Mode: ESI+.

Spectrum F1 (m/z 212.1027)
73.0284=2; 81.0336=3; 85.0285=2; 89.0596=1; 96.0442=9 C5H6NO+; 97.0283=1; 105.0335=3; 108.0444=3; 109.0285=2; 125.0707=25 C6H9N2O+ (loss of C3H5NO2); 127.0388=5 C6H7O3+ (loss of C3H7N3); 135.0443=2; 136.0395=4; 140.0341=2; 149.0595=5; 153.0180=1; 153.0545=12 C8H9O3+ (loss of CH5N3); 153.0659=2; 163.0388=7; 166.0499=4 C8H8NO3+ (loss of CH6N2); 166.0860=2; 167.0693=2; 168.0652=4; 177.0542=1; 194.0438=2; 195.0762=100 C9H11N2O3+ (loss of NH3); 196.0798=7
ID: The ion is C9H14N3O3+. Confidence 0.99. Eluted at 1.6 min.

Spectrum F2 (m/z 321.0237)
69.0333=6; 72.9368=4; 74.9819=4; 85.0280=16; 97.0283=16; 127.0386=5; 137.0597=5; 141.0182=7 C6H5O4+; 151.0386=4; 153.0181=48 C7H5O4+; 154.0215=4; 159.0283=4; 172.9754=9; 215.0337=8 C12H7O4+; 231.0290=6 C12H7O5+ (loss of C2H2O4); 259.0232=50 C13H7O6+ (loss of CH2O3); 277.0343=100 C13H9O7+ (loss of CO2); 278.0361=5; 285.0016=5; 303.0131=61; 303.1324=29
ID: The ion is C14H9O9+. Confidence 0.94. Eluted at 1.6 min.

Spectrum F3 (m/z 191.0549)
57.0338=2; 57.0702=12 C4H9+; 59.0494=100 C3H7O+; 69.0335=8 C4H5O+; 71.0127=26 C3H3O2+; 71.0491=2; 73.0649=11 C4H9O+; 80.0777=1; 85.0284=15 C4H5O2+; 86.0596=1; 93.0697=1; 97.0284=1; 99.0440=2; 100.0755=5; 101.0597=13 C5H9O2+ (loss of C2H2O4); 102.0546=3; 103.0388=2; 105.9628=9; 111.0076=1; 113.0233=6 C5H5O3+ (loss of C2H6O3); 114.0543=2; 125.9645=1; 127.0387=5 C6H7O3+ (loss of CH2O2 + H2O); 128.0338=3; 129.9950=3; 132.0289=2; 142.0138=1; 144.1380=5; 145.0495=5 C6H9O4+ (loss of CH2O2); 145.1011=2; 146.0446=3; 146.0811=15; 149.0233=8; 149.9523=5; 173.0943=2; 174.0545=3
ID: Ion C7H11O6+, likely [M+H]+ of C7H10O6; structure open. Confidence 0.93. Eluted at 1.6 min.

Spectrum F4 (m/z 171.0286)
69.0336=3 C4H5O+; 69.0697=12; 72.0443=2; 73.0285=2; 79.0540=2; 81.0334=15 C5H5O+ (loss of C2H2O4); 83.0491=3; 83.0856=3; 84.0443=4; 89.0707=2; 93.0005=2; 93.0699=4; 95.0854=3; 97.0282=4 C5H5O2+ (loss of C2H2O3); 97.0646=2; 98.0601=3; 99.0441=2; 107.0126=28; 107.0852=8; 109.0283=69 C6H5O2+ (loss of CH2O3); 109.1010=3; 111.0439=8; 125.0232=47 C6H5O3+ (loss of CH2O2); 125.0961=7; 126.0550=2; 127.0388=100 C6H7O3+ (loss of CO2); 128.0425=4; 130.0500=8; 130.9663=4; 135.0077=2; 135.1166=4; 153.0180=91 C7H5O4+ (loss of H2O); 153.0905=2; 153.1280=3; 154.0225=3; 171.0285=27 C7H7O5+ precursor
ID: Putatively Gallic acid (C7H6O5, [M+H]+): O=C(O)c1cc(O)c(O)c(O)c1. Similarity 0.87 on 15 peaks. Eluted at 1.7 min.

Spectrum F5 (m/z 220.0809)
51.9043=3; 55.0545=4; 57.0701=7 C4H9+; 71.0491=4; 83.0490=3; 85.0281=3; 86.0598=14; 87.0437=3; 89.0594=18 C4H9O2+; 99.0439=6 C5H7O2+; 103.0387=4 C4H7O3+; 109.0286=3; 115.0389=3; 121.0284=6 C7H5O2+ (loss of CH9NO4); 125.0239=3; 125.0599=3; 130.0078=5; 137.0233=6 C7H5O3+ (loss of CH9NO3); 155.0337=36 C7H7O4+ (loss of CH7NO2); 167.0335=100 C8H7O4+ (loss of 2 H2O + NH3); 185.0442=7 C8H9O5+ (loss of H2O + NH3); 217.1976=3
ID: Ion C8H14NO6+, likely [M+NH4]+ of C8H10O6; structure open. Confidence 0.98. Eluted at 1.7 min.
Structure candidates for C8H10O6 [M+NH4]+, most likely first: 5-(1,2,3-trihydroxypropyl)furan-2-carboxylic acid, O=C(O)c1ccc(C(O)C(O)CO)o1: 0.48 | 6-(1,2-dihydroxyethyl)oxepane-3,4,5-trione, O=C1COCC(C(O)CO)C(=O)C1=O: 0.10 | O=C1C=C2C(O)C(CO)OC(O)C2O1: 0.06 | none of these: 0.36

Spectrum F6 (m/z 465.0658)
69.0335=10 C4H5O+; 81.0332=4 C5H5O+; 97.0280=1; 99.0439=1; 127.0390=3; 153.0181=6 C7H5O4+; 259.0240=3; 277.0337=24 C13H9O7+; 303.0128=100; 304.0162=5
ID: The ion is C20H17O13+. Confidence 0.96. Eluted at 1.7 min.

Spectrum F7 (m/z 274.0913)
63.9438=4; 76.8805=3; 84.0443=23 C4H6NO+; 85.0280=7 C4H5O2+; 97.0282=70 C5H5O2+; 98.9749=5; 109.0282=9 C6H5O2+; 109.8583=3; 109.9330=4; 114.0547=15 C5H8NO2+; 127.0390=5 C6H7O3+; 130.0496=100 C5H8NO3+; 140.0339=9 C6H6NO3+; 142.0499=15 C6H8NO3+; 143.9499=4; 151.0396=6 C8H7O3+; 151.8097=4; 153.0175=39 C7H5O4+; 154.0502=8 C7H8NO3+; 163.9378=4; 164.0696=5 C9H10NO2+; 168.0045=4; 192.0654=28 C10H10NO3+ (loss of CH6O4); 211.9659=4; 226.0709=9 C10H12NO5+ (loss of CH4O2); 238.0704=43 C11H12NO5+ (loss of 2 H2O); 256.0814=5 C11H14NO6+ (loss of H2O); 260.9714=4; 262.1952=4
ID: The ion is C11H16NO7+. Likely class: Carboxylic acids and derivatives. Confidence 0.99. Eluted at 1.7 min.
Structure candidates for C11H17NO8 [M+H-H2O]+, most likely first: N-Fructosyl pyroglutamate, O=C(O)C1CCC(=O)N1CC1(O)OC(CO)C(O)C1O: 0.12 | O=C(O)C1CCC(=O)N1CC1(O)OCC(O)C(O)C1O: 0.07 | O=C(CN1C(=O)CCC1C(=O)O)C(O)C(O)C(O)CO: 0.04 | none of these: 0.77

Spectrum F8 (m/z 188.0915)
67.0543=12 C5H7+; 69.0330=7 C4H5O+; 71.0490=9 C4H7O+; 75.0259=21; 81.0697=10 C6H9+; 83.0854=6 C6H11+; 84.0443=100 C4H6NO+; 85.0283=20 C4H5O2+; 95.0491=7 C6H7O+ (loss of C2H7NO3); 95.0856=7 C7H11+ (loss of CH3NO4); 97.9689=6; 100.9568=6; 101.9647=6; 102.0368=43; 109.0286=7 C6H5O2+ (loss of C2H9NO2); 109.1013=22; 111.0078=7 C5H3O3+ (loss of C3H11NO); 111.0442=12 C6H7O2+ (loss of C2H7NO2); 113.9635=12; 115.0392=8 C5H7O3+ (loss of C3H7NO); 124.0756=28 C7H10NO+ (loss of CH2O2 + H2O); 125.0235=9 C6H5O3+ (loss of C2H9NO); 125.0962=7; 127.0388=36 C6H7O3+ (loss of C2H7NO); 128.0701=8 C6H10NO2+ (loss of C2H4O2); 129.0180=21 C5H5O4+ (loss of C3H9N); 142.0862=62 C7H12NO2+ (loss of CH2O2); 153.0181=12; 169.0493=9; 169.1589=7; 170.0807=100 C8H12NO3+ (loss of H2O); 170.1171=7; 171.0290=6; 173.0831=52; 175.9019=6; 188.0919=36 C8H14NO4+ precursor
ID: Ion C8H14NO4+, likely [M+H]+ of C8H13NO4; structure open. Confidence 0.83. Eluted at 1.8 min.

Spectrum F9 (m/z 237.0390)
55.0543=5; 59.0490=3; 83.0853=3; 87.0439=5; 89.0595=32; 95.0854=4; 98.9751=3; 99.0437=7; 111.0435=4; 125.0230=4; 125.0597=12; 143.0337=4; 143.0709=3; 148.0715=3; 148.9742=7; 153.0181=100 C7H5O4+ (loss of C4H4O2); 154.0213=8; 158.9961=4; 160.9737=5; 176.9691=21; 177.0912=4; 178.9642=15; 191.0338=19 C10H7O4+ (loss of CH2O2); 219.0297=8; 233.1802=4
ID: The ion is C11H9O6+. Confidence 0.99. Eluted at 1.9 min.

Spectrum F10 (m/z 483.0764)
51.0304=2; 69.0335=5 C4H5O+; 73.9508=3; 143.1001=3; 153.0177=29 C7H5O4+; 208.8202=3; 259.0233=4; 277.0338=100 C13H9O7+; 278.0391=3; 303.0136=40; 304.0177=4
ID: The ion is C20H19O14+. Confidence 1.00. Eluted at 1.9 min.

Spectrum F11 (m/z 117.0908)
57.0338=4; 58.0652=1; 59.0493=100 C3H7O+ (loss of C3H6O); 60.0524=3; 69.0335=1; 70.0652=5; 71.0491=19 C4H7O+ (loss of C2H6O); 72.0442=1; 72.0805=3; 73.0647=4; 75.0260=63; 76.0253=4; 77.0052=1; 88.0756=10; 89.0414=3; 89.0595=8 C4H9O2+ (loss of C2H4); 89.0787=1; 92.0523=2; 93.0364=6; 98.9838=3; 99.0439=16; 100.0470=1; 117.0908=5 C6H13O2+ precursor
ID: The ion is C6H13O2+. Confidence 0.99. Eluted at 1.9 min.

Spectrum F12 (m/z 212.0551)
63.9901=4; 73.0283=5 C3H5O2+; 79.9365=6; 81.0332=31 C5H5O+; 81.0699=8 C6H9+; 89.0594=30; 93.0695=7 C7H9+; 105.0336=40 C7H5O+; 109.0281=36 C6H5O2+; 109.1009=7; 112.0389=7 C5H6NO2+; 122.0237=12 C6H4NO2+ (loss of C3H6O3); 125.0230=11 C6H5O3+ (loss of C3H5NO2); 127.0387=71 C6H7O3+ (loss of C3H3NO2); 133.0853=10; 139.0023=6; 140.0338=100 C6H6NO3+ (loss of C3H4O2); 146.1162=5; 149.0595=81; 153.0179=99 C7H5O4+ (loss of C2H5NO); 162.9584=5; 171.0281=46 C7H7O5+ (loss of C2H3N); 193.0486=6; 194.0443=11 C9H8NO4+ (loss of H2O); 195.1227=11; 212.0546=80 C9H10NO5+ precursor
ID: The ion is C9H10NO5+. Confidence 0.98. Eluted at 2.0 min.

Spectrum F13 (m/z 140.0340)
56.9649=1; 65.0385=2 C5H5+ (loss of CHNO3); 67.0542=2; 69.0333=1; 69.0697=2; 71.0491=1; 79.0540=1; 81.0332=2; 81.0697=3; 83.0491=4; 83.0852=1; 85.0281=1; 93.0332=2; 93.0696=2; 94.0288=3 C5H4NO+ (loss of CH2O2); 95.0490=3; 95.0854=7; 97.0647=2; 98.0596=1; 98.9611=2; 98.9840=2; 109.0283=1; 111.0439=6; 112.0392=45 C5H6NO2+ (loss of CO); 113.0424=2; 121.0281=1; 122.0235=22 C6H4NO2+ (loss of H2O); 123.0267=1; 123.0435=1; 123.0802=1; 123.1169=1; 140.0340=100 C6H6NO3+ precursor
ID: Ion C6H6NO3+, likely [M+H]+ of C6H5NO3; structure open. Confidence 0.99. Eluted at 2.0 min.
Structure candidates for C6H5NO3 [M+H]+, most likely first: 5-Hydroxypicolinic acid, O=C(O)c1ccc(O)cn1: 0.08 | 2-oxo-3H-pyridine-6-carboxylic acid, O=C1CC=CC(C(=O)O)=N1: 0.03 | none of these: 0.89

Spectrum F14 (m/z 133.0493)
55.0181=2; 56.9650=1; 57.0336=2; 69.0335=100 C4H5O+ (loss of CH2O2 + H2O); 70.0368=6; 71.0128=8 C3H3O2+ (loss of C2H6O2); 71.0490=1; 72.9370=7; 73.0283=14 C3H5O2+ (loss of C2H4O2); 73.0647=7; 74.9375=2; 75.0260=11; 75.0439=2; 79.0544=1; 80.0571=1; 85.0283=1; 87.0440=38 C4H7O2+ (loss of CH2O2); 89.0230=2; 91.0541=2; 97.0284=68 C5H5O2+ (loss of 2 H2O); 97.0646=2; 98.0316=4; 99.0440=2; 105.0697=10; 113.9636=5; 115.0390=3; 115.0540=1; 115.9639=5; 133.0492=2 C5H9O4+ precursor
ID: The ion is C5H9O4+. Confidence 1.00. Eluted at 2.1 min.
Structure candidates for C5H8O4 [M+H]+, most likely first: 4,6-dihydroxyoxan-2-one, O=C1CC(O)CC(O)O1: 0.06 | 2,3,4-trihydroxycyclopentan-1-one, O=C1CC(O)C(O)C1O: 0.05 | none of these: 0.89

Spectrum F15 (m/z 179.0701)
57.0697=4; 59.0493=36 C3H7O+; 73.0283=74 C3H5O2+; 75.0260=44; 81.0697=5 C6H9+ (loss of C4H2O3); 85.0284=5 C4H5O2+ (loss of C6H6O); 89.0594=28; 91.0540=28 C7H7+ (loss of C3H4O3); 92.0524=7; 105.0333=52 C7H5O+ (loss of C3H6O2); 113.9635=6; 118.0315=42; 119.0487=54 C8H7O+ (loss of C2H4O2); 119.0854=24; 121.0649=8 C8H9O+ (loss of C2H2O2); 125.9641=5; 133.0275=6 C8H5O2+ (loss of C2H6O); 133.0642=9 C9H9O+ (loss of CH2O2); 136.0427=5; 147.0437=100 C9H7O2+ (loss of CH4O); 149.0227=7 C8H5O3+ (loss of C2H6); 150.0268=34; 151.0752=7 C9H11O2+ (loss of CO); 161.0591=25 C10H9O2+ (loss of H2O); 161.0960=51; 162.0546=5; 179.0711=34 C10H11O3+ precursor
ID: The ion is C10H11O3+. Confidence 0.99. Eluted at 2.1 min.

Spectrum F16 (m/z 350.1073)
69.0335=3; 81.0334=5 C5H5O+; 85.0283=3; 97.0283=4 C5H5O2+; 99.0440=7 C5H7O2+; 109.0283=5 C6H5O2+; 127.0388=14 C6H7O3+; 153.0180=100 C7H5O4+; 154.0214=5; 171.0285=13 C7H7O5+; 297.0602=9 C13H13O8+ (loss of 2 H2O + NH3); 298.0636=1; 315.0704=3
ID: The ion is C13H20NO10+. Confidence 0.99. Eluted at 2.1 min.

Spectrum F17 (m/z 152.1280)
59.0493=100 C3H7O+ (loss of C3H11NO2); 60.0524=2; 65.0386=5 C5H5+ (loss of CH13NO3); 73.0647=95 C4H9O+ (loss of C2H9NO2); 74.0681=3; 79.0178=23; 79.0540=2; 83.0489=3; 89.0596=50 C4H9O2+ (loss of C2H9NO); 93.0331=2; 93.0696=11; 95.0496=3; 95.0854=3; 97.0282=9; 107.0127=5; 107.0852=5; 111.0435=3; 117.0908=22 C6H13O2+ (loss of H2O + NH3); 125.0232=80; 125.0594=9; 135.1014=37 C6H15O3+ (loss of NH3); 142.8685=2; 143.0338=77
ID: Ion C6H18NO3+, likely [M+NH4]+ of C6H14O3; structure open. Confidence 1.00. Eluted at 2.2 min.

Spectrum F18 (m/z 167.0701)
59.0494=19 C3H7O+; 73.0648=53; 77.0384=10 C6H5+ (loss of C3H6O3); 79.0541=76 C6H7+ (loss of C3H4O3); 81.0695=9 C6H9+ (loss of C3H2O3); 84.9596=92; 85.9452=4; 89.0595=13; 93.0697=13 C7H9+ (loss of C2H2O3); 95.0493=9 C6H7O+ (loss of C3H4O2); 105.0335=13 C7H5O+ (loss of C2H6O2); 105.9629=27; 107.0490=87 C7H7O+ (loss of C2H4O2); 107.0854=16; 108.9613=5; 109.0282=15 C6H5O2+ (loss of C3H6O); 111.0203=10; 121.0645=34 C8H9O+ (loss of CH2O2); 121.1015=10; 125.0595=9 C7H9O2+ (loss of C2H2O); 125.0961=4; 126.9718=10; 127.0386=10 C6H7O3+ (loss of C3H4); 131.0851=4; 135.0439=100 C8H7O2+ (loss of CH4O); 136.0481=7; 137.0593=5 C8H9O2+ (loss of CH2O); 139.0392=5 C7H7O3+ (loss of C2H4); 139.0750=5 C8H11O2+ (loss of CO); 140.0337=5; 149.0232=26; 149.0448=34; 149.0596=34 C9H9O2+ (loss of H2O); 149.0959=10; 149.1319=4; 167.0700=62 C9H11O3+ precursor
ID: The ion is C9H11O3+. Confidence 1.00. Eluted at 2.2 min.

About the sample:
The study covers: Aspergillaceae sp., Meruliaceae sp.
Mass spectrometer: Q Exactive Plus
Study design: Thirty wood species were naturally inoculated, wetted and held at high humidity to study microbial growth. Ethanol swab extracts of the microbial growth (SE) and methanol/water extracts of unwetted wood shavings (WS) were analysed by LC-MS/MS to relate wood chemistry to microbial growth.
Material: unwetted wood shavings
Extract: 50/50 methanol/water
Study: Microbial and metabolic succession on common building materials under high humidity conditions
